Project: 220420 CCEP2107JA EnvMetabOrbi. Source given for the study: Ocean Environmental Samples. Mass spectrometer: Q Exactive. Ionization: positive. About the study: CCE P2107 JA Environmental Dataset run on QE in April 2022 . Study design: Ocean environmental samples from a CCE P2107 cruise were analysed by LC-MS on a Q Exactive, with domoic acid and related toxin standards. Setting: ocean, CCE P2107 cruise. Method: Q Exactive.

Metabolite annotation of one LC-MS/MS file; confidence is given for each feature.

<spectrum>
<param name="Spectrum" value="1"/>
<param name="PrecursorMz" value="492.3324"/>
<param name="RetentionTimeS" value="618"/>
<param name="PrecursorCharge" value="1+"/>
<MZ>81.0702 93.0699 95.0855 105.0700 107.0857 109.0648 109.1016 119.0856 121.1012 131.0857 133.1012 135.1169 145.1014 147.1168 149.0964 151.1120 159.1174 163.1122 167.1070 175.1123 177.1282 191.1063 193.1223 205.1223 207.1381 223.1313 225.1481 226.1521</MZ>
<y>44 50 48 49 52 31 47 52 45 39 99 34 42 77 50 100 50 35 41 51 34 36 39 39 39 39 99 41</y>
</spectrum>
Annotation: Ion C28H46NO6+, likely [M+NH4]+ of C28H42O6; structure open.
Peak formulas, by exact mass: m/z 81.0702 C6H9+ | m/z 93.0699 C7H9+ | m/z 95.0855 C7H11+ | m/z 105.0700 C8H9+ | m/z 107.0857 C8H11+ | m/z 109.0648 C7H9O+ | m/z 109.1016 C8H13+ | m/z 119.0856 C9H11+ | m/z 135.1169 C10H15+ | m/z 147.1168 C11H15+ | m/z 151.1120 C10H15O+ | m/z 159.1174 C12H15+ | m/z 163.1122 C11H15O+ | m/z 167.1070 C10H15O2+ | m/z 175.1123 C12H15O+ | m/z 177.1282 C12H17O+ | m/z 191.1063 C12H15O2+ | m/z 193.1223 C12H17O2+ | m/z 205.1223 C13H17O2+ | m/z 207.1381 C13H19O2+ | m/z 225.1481 C13H21O3+
Structure candidates for C28H42O6 [M+NH4]+, most likely first: Ambruticin, CCC1OC(C(C)=CC(C)C=CC2C(C)C2C=CC2OC(CC(=O)O)CC(O)C2O)CC=C1C, p=10% | other, p=90%

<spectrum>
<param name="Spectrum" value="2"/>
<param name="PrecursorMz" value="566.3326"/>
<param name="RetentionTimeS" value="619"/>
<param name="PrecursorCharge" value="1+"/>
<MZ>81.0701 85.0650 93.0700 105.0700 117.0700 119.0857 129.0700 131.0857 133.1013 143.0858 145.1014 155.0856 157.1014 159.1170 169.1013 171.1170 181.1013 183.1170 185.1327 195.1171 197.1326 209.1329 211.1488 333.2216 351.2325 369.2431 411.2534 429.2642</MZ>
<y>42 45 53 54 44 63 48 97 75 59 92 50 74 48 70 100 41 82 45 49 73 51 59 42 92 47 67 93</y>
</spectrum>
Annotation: Ion C30H48NO9+, likely [M+NH4]+ of C30H44O9; structure open.
Peak formulas, by exact mass: m/z 81.0701 C6H9+ | m/z 85.0650 C5H9O+ | m/z 93.0700 C7H9+ | m/z 105.0700 C8H9+ | m/z 117.0700 C9H9+ | m/z 119.0857 C9H11+ | m/z 129.0700 C10H9+ | m/z 143.0858 C11H11+ | m/z 155.0856 C12H11+ | m/z 157.1014 C12H13+ | m/z 159.1170 C12H15+ | m/z 169.1013 C13H13+ | m/z 171.1170 C13H15+ | m/z 181.1013 C14H13+ | m/z 183.1170 C14H15+ | m/z 185.1327 C14H17+ | m/z 195.1171 C15H15+ | m/z 197.1326 C15H17+ | m/z 209.1329 C16H17+ | m/z 211.1488 C16H19+ | m/z 369.2431 C24H33O3+ | m/z 429.2642 C26H37O5+

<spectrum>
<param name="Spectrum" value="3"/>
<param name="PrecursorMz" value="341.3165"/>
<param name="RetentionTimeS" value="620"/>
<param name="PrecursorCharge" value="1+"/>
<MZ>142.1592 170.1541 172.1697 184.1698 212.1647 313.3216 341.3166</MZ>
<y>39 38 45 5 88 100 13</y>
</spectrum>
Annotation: Ion C20H41N2O2+, likely [M+H]+ of C20H40N2O2; structure open.
Peak formulas, by exact mass: m/z 142.1592 C9H20N+ | m/z 170.1541 C10H20NO+ | m/z 172.1697 C10H22NO+ | m/z 184.1698 C11H22NO+ | m/z 212.1647 C12H22NO2+ | m/z 313.3216 C19H41N2O+ | m/z 341.3166 C20H41N2O2+ precursor

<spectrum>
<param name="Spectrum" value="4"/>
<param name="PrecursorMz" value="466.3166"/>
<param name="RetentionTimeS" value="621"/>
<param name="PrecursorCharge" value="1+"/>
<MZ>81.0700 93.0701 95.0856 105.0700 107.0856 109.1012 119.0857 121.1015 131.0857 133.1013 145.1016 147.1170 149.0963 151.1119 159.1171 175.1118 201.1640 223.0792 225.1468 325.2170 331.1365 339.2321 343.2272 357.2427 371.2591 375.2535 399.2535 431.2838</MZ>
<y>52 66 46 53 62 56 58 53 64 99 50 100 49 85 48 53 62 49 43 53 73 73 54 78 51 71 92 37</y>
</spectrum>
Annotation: Ion C26H44NO6+, likely [M+NH4]+ of C26H40O6; structure open.
Peak formulas, by exact mass: m/z 81.0700 C6H9+ | m/z 93.0701 C7H9+ | m/z 95.0856 C7H11+ | m/z 105.0700 C8H9+ | m/z 107.0856 C8H11+ | m/z 109.1012 C8H13+ | m/z 119.0857 C9H11+ | m/z 147.1170 C11H15+ | m/z 151.1119 C10H15O+ | m/z 159.1171 C12H15+ | m/z 175.1118 C12H15O+ | m/z 201.1640 C15H21+ | m/z 339.2321 C23H31O2+ | m/z 357.2427 C23H33O3+ | m/z 371.2591 C24H35O3+ | m/z 375.2535 C23H35O4+ | m/z 399.2535 C25H35O4+

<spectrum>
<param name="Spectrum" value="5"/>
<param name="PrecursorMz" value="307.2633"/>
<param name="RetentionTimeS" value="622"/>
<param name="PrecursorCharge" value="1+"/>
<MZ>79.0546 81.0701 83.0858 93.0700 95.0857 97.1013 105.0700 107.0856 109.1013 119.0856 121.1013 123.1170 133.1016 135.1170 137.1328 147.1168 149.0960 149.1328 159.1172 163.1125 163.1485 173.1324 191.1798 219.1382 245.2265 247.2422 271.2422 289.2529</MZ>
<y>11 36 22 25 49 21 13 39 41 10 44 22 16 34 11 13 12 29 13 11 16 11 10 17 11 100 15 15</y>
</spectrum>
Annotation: The ion is C20H35O2+.
Peak formulas, by exact mass: m/z 79.0546 C6H7+ | m/z 81.0701 C6H9+ | m/z 83.0858 C6H11+ | m/z 93.0700 C7H9+ | m/z 95.0857 C7H11+ | m/z 97.1013 C7H13+ | m/z 105.0700 C8H9+ | m/z 107.0856 C8H11+ | m/z 109.1013 C8H13+ | m/z 119.0856 C9H11+ | m/z 123.1170 C9H15+ | m/z 135.1170 C10H15+ | m/z 137.1328 C10H17+ | m/z 147.1168 C11H15+ | m/z 149.1328 C11H17+ | m/z 159.1172 C12H15+ | m/z 163.1125 C11H15O+ | m/z 163.1485 C12H19+ | m/z 191.1798 C14H23+ | m/z 245.2265 C18H29+ | m/z 247.2422 C18H31+ | m/z 271.2422 C20H31+ | m/z 289.2529 C20H33O+

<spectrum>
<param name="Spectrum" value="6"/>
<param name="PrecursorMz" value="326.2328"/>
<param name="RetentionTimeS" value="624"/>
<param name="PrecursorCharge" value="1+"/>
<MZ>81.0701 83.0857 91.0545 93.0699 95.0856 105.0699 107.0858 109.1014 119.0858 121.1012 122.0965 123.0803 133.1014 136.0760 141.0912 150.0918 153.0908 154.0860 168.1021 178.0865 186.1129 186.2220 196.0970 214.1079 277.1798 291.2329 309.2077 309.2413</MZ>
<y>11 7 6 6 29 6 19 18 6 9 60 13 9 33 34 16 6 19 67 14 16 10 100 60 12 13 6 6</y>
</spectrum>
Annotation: The ion is C18H32NO4+.
Peak formulas, by exact mass: m/z 81.0701 C6H9+ | m/z 83.0857 C6H11+ | m/z 91.0545 C7H7+ | m/z 93.0699 C7H9+ | m/z 95.0856 C7H11+ | m/z 105.0699 C8H9+ | m/z 107.0858 C8H11+ | m/z 109.1014 C8H13+ | m/z 119.0858 C9H11+ | m/z 122.0965 C8H12N+ | m/z 123.0803 C8H11O+ | m/z 136.0760 C8H10NO+ | m/z 141.0912 C8H13O2+ | m/z 150.0918 C9H12NO+ | m/z 153.0908 C9H13O2+ | m/z 154.0860 C8H12NO2+ | m/z 168.1021 C9H14NO2+ | m/z 178.0865 C10H12NO2+ | m/z 186.1129 C9H16NO3+ | m/z 186.2220 C12H28N+ | m/z 196.0970 C10H14NO3+ | m/z 214.1079 C10H16NO4+ | m/z 277.1798 C17H25O3+

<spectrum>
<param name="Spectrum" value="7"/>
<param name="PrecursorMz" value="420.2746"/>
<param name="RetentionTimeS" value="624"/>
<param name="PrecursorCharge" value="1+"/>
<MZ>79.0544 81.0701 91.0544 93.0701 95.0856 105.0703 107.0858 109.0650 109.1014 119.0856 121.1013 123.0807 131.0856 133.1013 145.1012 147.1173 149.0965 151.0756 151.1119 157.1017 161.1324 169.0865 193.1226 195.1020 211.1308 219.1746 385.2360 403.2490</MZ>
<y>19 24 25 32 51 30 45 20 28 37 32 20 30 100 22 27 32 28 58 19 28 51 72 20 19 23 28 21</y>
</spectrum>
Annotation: Ion C24H38NO5+, likely [M+NH4]+ of C24H34O5; structure open.
Peak formulas, by exact mass: m/z 79.0544 C6H7+ | m/z 81.0701 C6H9+ | m/z 91.0544 C7H7+ | m/z 93.0701 C7H9+ | m/z 95.0856 C7H11+ | m/z 105.0703 C8H9+ | m/z 107.0858 C8H11+ | m/z 109.0650 C7H9O+ | m/z 109.1014 C8H13+ | m/z 119.0856 C9H11+ | m/z 123.0807 C8H11O+ | m/z 147.1173 C11H15+ | m/z 151.0756 C9H11O2+ | m/z 151.1119 C10H15O+ | m/z 157.1017 C12H13+ | m/z 161.1324 C12H17+ | m/z 169.0865 C9H13O3+ | m/z 193.1226 C12H17O2+ | m/z 195.1020 C11H15O3+ | m/z 219.1746 C15H23O+ | m/z 403.2490 C24H35O5+

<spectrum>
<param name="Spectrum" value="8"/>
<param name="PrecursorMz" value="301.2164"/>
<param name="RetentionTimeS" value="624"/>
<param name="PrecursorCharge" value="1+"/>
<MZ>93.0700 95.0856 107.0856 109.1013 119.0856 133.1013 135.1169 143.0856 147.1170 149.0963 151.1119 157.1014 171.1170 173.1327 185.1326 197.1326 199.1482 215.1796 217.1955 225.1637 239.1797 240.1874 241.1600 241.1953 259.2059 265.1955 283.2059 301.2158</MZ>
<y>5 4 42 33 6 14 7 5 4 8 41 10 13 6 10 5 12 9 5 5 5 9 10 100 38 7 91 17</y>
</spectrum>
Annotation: The ion is C20H29O2+.
Peak formulas, by exact mass: m/z 93.0700 C7H9+ | m/z 95.0856 C7H11+ | m/z 107.0856 C8H11+ | m/z 109.1013 C8H13+ | m/z 119.0856 C9H11+ | m/z 135.1169 C10H15+ | m/z 143.0856 C11H11+ | m/z 147.1170 C11H15+ | m/z 151.1119 C10H15O+ | m/z 157.1014 C12H13+ | m/z 171.1170 C13H15+ | m/z 173.1327 C13H17+ | m/z 185.1326 C14H17+ | m/z 197.1326 C15H17+ | m/z 199.1482 C15H19+ | m/z 215.1796 C16H23+ | m/z 217.1955 C16H25+ | m/z 225.1637 C17H21+ | m/z 239.1797 C18H23+ | m/z 241.1600 C17H21O+ | m/z 241.1953 C18H25+ | m/z 259.2059 C18H27O+ | m/z 265.1955 C20H25+ | m/z 283.2059 C20H27O+ | m/z 301.2158 C20H29O2+ precursor

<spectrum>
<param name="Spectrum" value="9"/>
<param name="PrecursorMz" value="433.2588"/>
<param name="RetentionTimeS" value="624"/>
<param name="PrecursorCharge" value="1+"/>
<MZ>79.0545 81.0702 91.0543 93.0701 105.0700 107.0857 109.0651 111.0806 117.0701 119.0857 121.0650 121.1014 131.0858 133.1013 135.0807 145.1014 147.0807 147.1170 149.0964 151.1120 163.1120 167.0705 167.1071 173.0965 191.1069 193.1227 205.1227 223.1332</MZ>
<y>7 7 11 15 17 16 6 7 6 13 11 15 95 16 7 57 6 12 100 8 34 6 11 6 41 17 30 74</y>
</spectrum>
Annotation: The ion is C25H37O6+.
Peak formulas, by exact mass: m/z 79.0545 C6H7+ | m/z 81.0702 C6H9+ | m/z 91.0543 C7H7+ | m/z 93.0701 C7H9+ | m/z 105.0700 C8H9+ | m/z 107.0857 C8H11+ | m/z 109.0651 C7H9O+ | m/z 111.0806 C7H11O+ | m/z 117.0701 C9H9+ | m/z 119.0857 C9H11+ | m/z 121.0650 C8H9O+ | m/z 135.0807 C9H11O+ | m/z 147.0807 C10H11O+ | m/z 147.1170 C11H15+ | m/z 151.1120 C10H15O+ | m/z 163.1120 C11H15O+ | m/z 167.0705 C9H11O3+ | m/z 167.1071 C10H15O2+ | m/z 173.0965 C12H13O+ | m/z 191.1069 C12H15O2+ | m/z 193.1227 C12H17O2+ | m/z 205.1227 C13H17O2+ | m/z 223.1332 C13H19O3+

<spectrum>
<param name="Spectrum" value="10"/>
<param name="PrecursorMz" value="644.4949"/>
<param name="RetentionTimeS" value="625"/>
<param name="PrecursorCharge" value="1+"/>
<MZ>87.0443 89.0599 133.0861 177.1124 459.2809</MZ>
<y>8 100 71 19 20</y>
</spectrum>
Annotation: Ion C32H70NO11+, likely [M+NH4]+ of C32H66O11; structure open.
Peak formulas, by exact mass: m/z 87.0443 C4H7O2+ | m/z 89.0599 C4H9O2+ | m/z 177.1124 C8H17O4+ | m/z 459.2809 C20H43O11+
Structure candidates for C32H66O11 [M+NH4]+, most likely first: CCCCCCCCCCCCOCCOCCOCCOCCOCCOCCOCCOCCOCCOCCO, p=37% | CC(C)CC(C)CC(CC(C)C)OCCOCCOCCOCCOCCOCCOCCOCCOCCOCCO, p=6% | CCCCCCCCCCC(C)OCCOCCOCCOCCOCCOCCOCCOCCOCCOCCO (in silico), p=4% | other, p=53%

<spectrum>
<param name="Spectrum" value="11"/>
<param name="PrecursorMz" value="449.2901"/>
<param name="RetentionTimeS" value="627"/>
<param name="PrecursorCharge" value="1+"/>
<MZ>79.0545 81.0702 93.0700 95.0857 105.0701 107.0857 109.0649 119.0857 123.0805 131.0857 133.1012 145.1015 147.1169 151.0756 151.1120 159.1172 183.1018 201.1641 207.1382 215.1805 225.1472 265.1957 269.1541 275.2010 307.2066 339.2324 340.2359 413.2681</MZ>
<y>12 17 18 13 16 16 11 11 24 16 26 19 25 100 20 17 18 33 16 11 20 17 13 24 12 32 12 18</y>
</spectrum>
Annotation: The ion is C26H41O6+.
Peak formulas, by exact mass: m/z 79.0545 C6H7+ | m/z 81.0702 C6H9+ | m/z 93.0700 C7H9+ | m/z 95.0857 C7H11+ | m/z 105.0701 C8H9+ | m/z 107.0857 C8H11+ | m/z 109.0649 C7H9O+ | m/z 119.0857 C9H11+ | m/z 123.0805 C8H11O+ | m/z 147.1169 C11H15+ | m/z 151.0756 C9H11O2+ | m/z 151.1120 C10H15O+ | m/z 159.1172 C12H15+ | m/z 183.1018 C10H15O3+ | m/z 201.1641 C15H21+ | m/z 207.1382 C13H19O2+ | m/z 215.1805 C16H23+ | m/z 275.2010 C18H27O2+ | m/z 339.2324 C23H31O2+ | m/z 413.2681 C26H37O4+

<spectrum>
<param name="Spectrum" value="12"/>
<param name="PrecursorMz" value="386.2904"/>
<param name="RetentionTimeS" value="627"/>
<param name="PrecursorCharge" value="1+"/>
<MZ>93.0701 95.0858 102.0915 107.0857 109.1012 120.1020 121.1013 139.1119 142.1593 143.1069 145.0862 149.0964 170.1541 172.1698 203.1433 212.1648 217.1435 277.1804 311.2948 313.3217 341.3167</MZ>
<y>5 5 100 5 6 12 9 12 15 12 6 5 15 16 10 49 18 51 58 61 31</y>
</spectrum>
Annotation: The ion is C21H40NO5+.
Peak formulas, by exact mass: m/z 93.0701 C7H9+ | m/z 95.0858 C7H11+ | m/z 107.0857 C8H11+ | m/z 109.1012 C8H13+ | m/z 139.1119 C9H15O+ | m/z 143.1069 C8H15O2+ | m/z 170.1541 C10H20NO+ | m/z 172.1698 C10H22NO+ | m/z 203.1433 C14H19O+ | m/z 212.1648 C12H22NO2+ | m/z 217.1435 C11H21O4+ | m/z 311.2948 C20H39O2+

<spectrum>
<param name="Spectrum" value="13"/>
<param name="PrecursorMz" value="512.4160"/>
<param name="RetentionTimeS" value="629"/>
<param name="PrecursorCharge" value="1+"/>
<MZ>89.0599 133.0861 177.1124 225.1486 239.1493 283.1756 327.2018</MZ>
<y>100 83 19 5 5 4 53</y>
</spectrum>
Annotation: Ion C26H58NO8+, likely [M+NH4]+ of C26H54O8; structure open. Likely class: Organooxygen compounds.
Peak formulas, by exact mass: m/z 89.0599 C4H9O2+ | m/z 177.1124 C8H17O4+ | m/z 225.1486 C13H21O3+ | m/z 239.1493 C10H23O6+ | m/z 283.1756 C12H27O7+ | m/z 327.2018 C14H31O8+
Structure candidates for C26H54O8 [M+NH4]+, most likely first: Dodecylheptaglycol, CCCCCCCCCCCCOCCOCCOCCOCCOCCOCCOCCO, p=30% | CCCCCCCCCCC(C)OCCOCCOCCOCCOCCOCCOCCO (in silico), p=5% | other, p=65%

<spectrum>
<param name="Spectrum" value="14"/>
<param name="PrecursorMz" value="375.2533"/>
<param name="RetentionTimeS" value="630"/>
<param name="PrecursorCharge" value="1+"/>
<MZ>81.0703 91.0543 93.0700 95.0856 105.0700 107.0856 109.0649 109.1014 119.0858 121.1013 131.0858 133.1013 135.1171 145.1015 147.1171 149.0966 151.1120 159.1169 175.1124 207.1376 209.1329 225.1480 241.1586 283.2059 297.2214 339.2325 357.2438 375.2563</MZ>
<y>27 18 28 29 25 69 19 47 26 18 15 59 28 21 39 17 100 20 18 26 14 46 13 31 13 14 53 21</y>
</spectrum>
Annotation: The ion is C23H35O4+.
Peak formulas, by exact mass: m/z 81.0703 C6H9+ | m/z 91.0543 C7H7+ | m/z 93.0700 C7H9+ | m/z 95.0856 C7H11+ | m/z 105.0700 C8H9+ | m/z 107.0856 C8H11+ | m/z 109.0649 C7H9O+ | m/z 109.1014 C8H13+ | m/z 119.0858 C9H11+ | m/z 135.1171 C10H15+ | m/z 147.1171 C11H15+ | m/z 151.1120 C10H15O+ | m/z 159.1169 C12H15+ | m/z 175.1124 C12H15O+ | m/z 207.1376 C13H19O2+ | m/z 225.1480 C13H21O3+ | m/z 241.1586 C17H21O+ | m/z 283.2059 C20H27O+ | m/z 297.2214 C21H29O+ | m/z 339.2325 C23H31O2+ | m/z 357.2438 C23H33O3+ | m/z 375.2563 C23H35O4+ precursor

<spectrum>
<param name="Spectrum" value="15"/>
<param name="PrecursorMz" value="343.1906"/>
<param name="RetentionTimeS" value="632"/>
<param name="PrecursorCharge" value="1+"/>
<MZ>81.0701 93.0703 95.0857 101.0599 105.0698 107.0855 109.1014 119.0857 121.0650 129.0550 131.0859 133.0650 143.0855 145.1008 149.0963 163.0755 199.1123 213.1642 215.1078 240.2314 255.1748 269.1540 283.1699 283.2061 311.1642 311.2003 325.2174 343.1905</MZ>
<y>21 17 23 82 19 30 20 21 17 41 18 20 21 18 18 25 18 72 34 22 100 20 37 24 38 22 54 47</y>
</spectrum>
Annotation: The ion is C21H27O4+.
Peak formulas, by exact mass: m/z 81.0701 C6H9+ | m/z 93.0703 C7H9+ | m/z 95.0857 C7H11+ | m/z 101.0599 C5H9O2+ | m/z 105.0698 C8H9+ | m/z 107.0855 C8H11+ | m/z 109.1014 C8H13+ | m/z 119.0857 C9H11+ | m/z 121.0650 C8H9O+ | m/z 129.0550 C6H9O3+ | m/z 133.0650 C9H9O+ | m/z 143.0855 C11H11+ | m/z 163.0755 C10H11O2+ | m/z 199.1123 C14H15O+ | m/z 213.1642 C16H21+ | m/z 215.1078 C14H15O2+ | m/z 255.1748 C18H23O+ | m/z 269.1540 C18H21O2+ | m/z 283.1699 C19H23O2+ | m/z 311.1642 C20H23O3+ | m/z 343.1905 C21H27O4+ precursor

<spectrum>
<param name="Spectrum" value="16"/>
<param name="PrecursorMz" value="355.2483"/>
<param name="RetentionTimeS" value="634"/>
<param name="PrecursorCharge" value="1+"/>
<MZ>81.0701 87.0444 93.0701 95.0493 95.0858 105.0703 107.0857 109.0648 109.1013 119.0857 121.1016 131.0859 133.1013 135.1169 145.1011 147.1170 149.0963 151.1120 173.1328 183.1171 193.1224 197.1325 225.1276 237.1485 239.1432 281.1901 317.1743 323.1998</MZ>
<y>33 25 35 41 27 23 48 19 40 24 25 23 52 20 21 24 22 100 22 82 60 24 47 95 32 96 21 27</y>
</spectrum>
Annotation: Ion C20H35O5+, likely [M+H]+ of C20H34O5; structure open.
Peak formulas, by exact mass: m/z 81.0701 C6H9+ | m/z 87.0444 C4H7O2+ | m/z 93.0701 C7H9+ | m/z 95.0493 C6H7O+ | m/z 95.0858 C7H11+ | m/z 105.0703 C8H9+ | m/z 107.0857 C8H11+ | m/z 109.0648 C7H9O+ | m/z 109.1013 C8H13+ | m/z 119.0857 C9H11+ | m/z 135.1169 C10H15+ | m/z 147.1170 C11H15+ | m/z 151.1120 C10H15O+ | m/z 173.1328 C13H17+ | m/z 183.1171 C14H15+ | m/z 193.1224 C12H17O2+ | m/z 237.1485 C14H21O3+ | m/z 239.1432 C17H19O+
Structure candidates for C20H34O5 [M+H]+, most likely first: CCC=CCC1C(=O)CCC1CC(=O)OCCOCCOCCCC (in silico), p=16% | other, p=84%

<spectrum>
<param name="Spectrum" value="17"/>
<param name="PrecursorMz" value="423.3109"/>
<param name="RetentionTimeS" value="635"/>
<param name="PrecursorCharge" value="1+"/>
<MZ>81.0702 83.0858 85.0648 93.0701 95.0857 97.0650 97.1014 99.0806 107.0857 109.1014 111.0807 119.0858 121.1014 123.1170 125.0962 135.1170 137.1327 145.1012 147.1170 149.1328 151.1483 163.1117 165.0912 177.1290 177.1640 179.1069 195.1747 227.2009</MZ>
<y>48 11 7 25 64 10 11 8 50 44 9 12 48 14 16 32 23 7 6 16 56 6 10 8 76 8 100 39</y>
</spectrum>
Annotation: The ion is C25H43O5+.
Peak formulas, by exact mass: m/z 81.0702 C6H9+ | m/z 83.0858 C6H11+ | m/z 85.0648 C5H9O+ | m/z 93.0701 C7H9+ | m/z 95.0857 C7H11+ | m/z 97.0650 C6H9O+ | m/z 97.1014 C7H13+ | m/z 99.0806 C6H11O+ | m/z 107.0857 C8H11+ | m/z 109.1014 C8H13+ | m/z 111.0807 C7H11O+ | m/z 119.0858 C9H11+ | m/z 123.1170 C9H15+ | m/z 125.0962 C8H13O+ | m/z 135.1170 C10H15+ | m/z 137.1327 C10H17+ | m/z 147.1170 C11H15+ | m/z 149.1328 C11H17+ | m/z 151.1483 C11H19+ | m/z 163.1117 C11H15O+ | m/z 165.0912 C10H13O2+ | m/z 177.1640 C13H21+ | m/z 179.1069 C11H15O2+ | m/z 195.1747 C13H23O+ | m/z 227.2009 C14H27O2+

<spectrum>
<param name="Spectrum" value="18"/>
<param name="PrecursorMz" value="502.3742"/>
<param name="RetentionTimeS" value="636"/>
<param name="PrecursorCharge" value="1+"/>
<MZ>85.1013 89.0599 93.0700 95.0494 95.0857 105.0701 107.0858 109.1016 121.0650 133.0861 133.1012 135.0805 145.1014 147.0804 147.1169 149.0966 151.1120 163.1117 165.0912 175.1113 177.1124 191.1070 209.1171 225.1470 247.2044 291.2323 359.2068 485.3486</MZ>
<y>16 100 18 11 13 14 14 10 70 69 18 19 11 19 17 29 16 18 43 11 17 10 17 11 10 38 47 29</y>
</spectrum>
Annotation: The ion is C27H52NO7+. Likely class: Benzene and substituted derivatives.
Peak formulas, by exact mass: m/z 85.1013 C6H13+ | m/z 93.0700 C7H9+ | m/z 95.0494 C6H7O+ | m/z 95.0857 C7H11+ | m/z 105.0701 C8H9+ | m/z 107.0858 C8H11+ | m/z 109.1016 C8H13+ | m/z 121.0650 C8H9O+ | m/z 135.0805 C9H11O+ | m/z 147.0804 C10H11O+ | m/z 147.1169 C11H15+ | m/z 151.1120 C10H15O+ | m/z 163.1117 C11H15O+ | m/z 165.0912 C10H13O2+ | m/z 175.1113 C12H15O+ | m/z 191.1070 C12H15O2+ | m/z 209.1171 C12H17O3+ | m/z 359.2068 C18H31O7+ | m/z 485.3486 C27H49O7+

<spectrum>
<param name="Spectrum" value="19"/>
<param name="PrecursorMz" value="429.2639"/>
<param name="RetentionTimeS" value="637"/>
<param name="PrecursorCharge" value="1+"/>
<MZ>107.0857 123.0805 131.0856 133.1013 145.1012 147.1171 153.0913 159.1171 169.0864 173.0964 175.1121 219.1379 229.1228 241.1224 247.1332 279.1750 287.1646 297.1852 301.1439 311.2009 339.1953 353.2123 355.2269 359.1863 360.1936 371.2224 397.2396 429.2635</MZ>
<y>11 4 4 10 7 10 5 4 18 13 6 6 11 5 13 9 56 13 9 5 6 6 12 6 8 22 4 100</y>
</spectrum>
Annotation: The ion is C26H37O5+.
Peak formulas, by exact mass: m/z 107.0857 C8H11+ | m/z 123.0805 C8H11O+ | m/z 147.1171 C11H15+ | m/z 153.0913 C9H13O2+ | m/z 159.1171 C12H15+ | m/z 169.0864 C9H13O3+ | m/z 173.0964 C12H13O+ | m/z 175.1121 C12H15O+ | m/z 219.1379 C14H19O2+ | m/z 229.1228 C15H17O2+ | m/z 241.1224 C16H17O2+ | m/z 247.1332 C15H19O3+ | m/z 279.1750 C20H23O+ | m/z 287.1646 C18H23O3+ | m/z 297.1852 C20H25O2+ | m/z 301.1439 C18H21O4+ | m/z 311.2009 C21H27O2+ | m/z 339.1953 C22H27O3+ | m/z 353.2123 C23H29O3+ | m/z 355.2269 C23H31O3+ | m/z 359.1863 C21H27O5+ | m/z 360.1936 C21H28O5+• | m/z 371.2224 C23H31O4+ | m/z 429.2635 C26H37O5+ precursor

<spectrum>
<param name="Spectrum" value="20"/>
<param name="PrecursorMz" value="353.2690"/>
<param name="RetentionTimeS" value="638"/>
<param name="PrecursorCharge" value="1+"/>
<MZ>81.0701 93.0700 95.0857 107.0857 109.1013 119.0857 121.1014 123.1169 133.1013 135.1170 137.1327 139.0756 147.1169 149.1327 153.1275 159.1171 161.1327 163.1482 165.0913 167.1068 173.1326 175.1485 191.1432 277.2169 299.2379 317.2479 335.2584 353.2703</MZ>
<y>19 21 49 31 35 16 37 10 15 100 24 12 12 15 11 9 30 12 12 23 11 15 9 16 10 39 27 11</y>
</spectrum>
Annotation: Ion C21H37O4+, likely [M+H]+ of C21H36O4; structure open.
Peak formulas, by exact mass: m/z 81.0701 C6H9+ | m/z 93.0700 C7H9+ | m/z 95.0857 C7H11+ | m/z 107.0857 C8H11+ | m/z 109.1013 C8H13+ | m/z 119.0857 C9H11+ | m/z 123.1169 C9H15+ | m/z 135.1170 C10H15+ | m/z 137.1327 C10H17+ | m/z 139.0756 C8H11O2+ | m/z 147.1169 C11H15+ | m/z 149.1327 C11H17+ | m/z 153.1275 C10H17O+ | m/z 159.1171 C12H15+ | m/z 161.1327 C12H17+ | m/z 163.1482 C12H19+ | m/z 165.0913 C10H13O2+ | m/z 167.1068 C10H15O2+ | m/z 173.1326 C13H17+ | m/z 175.1485 C13H19+ | m/z 191.1432 C13H19O+ | m/z 277.2169 C18H29O2+ | m/z 299.2379 C21H31O+ | m/z 317.2479 C21H33O2+ | m/z 335.2584 C21H35O3+ | m/z 353.2703 C21H37O4+ precursor

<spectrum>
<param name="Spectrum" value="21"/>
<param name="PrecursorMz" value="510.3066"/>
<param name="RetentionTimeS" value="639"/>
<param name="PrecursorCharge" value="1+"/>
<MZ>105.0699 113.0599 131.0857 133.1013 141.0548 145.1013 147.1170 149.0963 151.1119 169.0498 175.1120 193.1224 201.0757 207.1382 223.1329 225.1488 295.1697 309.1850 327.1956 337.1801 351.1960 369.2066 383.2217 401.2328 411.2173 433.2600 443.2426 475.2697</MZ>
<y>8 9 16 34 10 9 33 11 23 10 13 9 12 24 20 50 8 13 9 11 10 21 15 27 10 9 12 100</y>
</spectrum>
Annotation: Ion C27H44NO8+, likely [M+NH4]+ of C27H40O8; structure open.
Peak formulas, by exact mass: m/z 105.0699 C8H9+ | m/z 113.0599 C6H9O2+ | m/z 141.0548 C7H9O3+ | m/z 147.1170 C11H15+ | m/z 151.1119 C10H15O+ | m/z 169.0498 C8H9O4+ | m/z 175.1120 C12H15O+ | m/z 193.1224 C12H17O2+ | m/z 201.0757 C9H13O5+ | m/z 207.1382 C13H19O2+ | m/z 223.1329 C13H19O3+ | m/z 225.1488 C13H21O3+ | m/z 383.2217 C24H31O4+ | m/z 401.2328 C24H33O5+ | m/z 411.2173 C25H31O5+ | m/z 433.2600 C25H37O6+ | m/z 443.2426 C26H35O6+ | m/z 475.2697 C27H39O7+

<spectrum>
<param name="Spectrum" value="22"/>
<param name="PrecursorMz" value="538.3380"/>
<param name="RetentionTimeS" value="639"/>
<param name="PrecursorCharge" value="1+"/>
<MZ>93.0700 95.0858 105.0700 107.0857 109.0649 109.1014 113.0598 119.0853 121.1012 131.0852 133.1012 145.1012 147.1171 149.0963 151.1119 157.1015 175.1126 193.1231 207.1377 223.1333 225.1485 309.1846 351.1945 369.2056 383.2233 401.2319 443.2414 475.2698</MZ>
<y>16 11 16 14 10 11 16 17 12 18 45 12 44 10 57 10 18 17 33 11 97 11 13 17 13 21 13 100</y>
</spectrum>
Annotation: Ion C29H48NO8+, likely [M+NH4]+ of C29H44O8; structure open.
Peak formulas, by exact mass: m/z 93.0700 C7H9+ | m/z 95.0858 C7H11+ | m/z 105.0700 C8H9+ | m/z 107.0857 C8H11+ | m/z 109.0649 C7H9O+ | m/z 109.1014 C8H13+ | m/z 113.0598 C6H9O2+ | m/z 119.0853 C9H11+ | m/z 147.1171 C11H15+ | m/z 151.1119 C10H15O+ | m/z 157.1015 C12H13+ | m/z 175.1126 C12H15O+ | m/z 193.1231 C12H17O2+ | m/z 207.1377 C13H19O2+ | m/z 223.1333 C13H19O3+ | m/z 225.1485 C13H21O3+ | m/z 475.2698 C27H39O7+
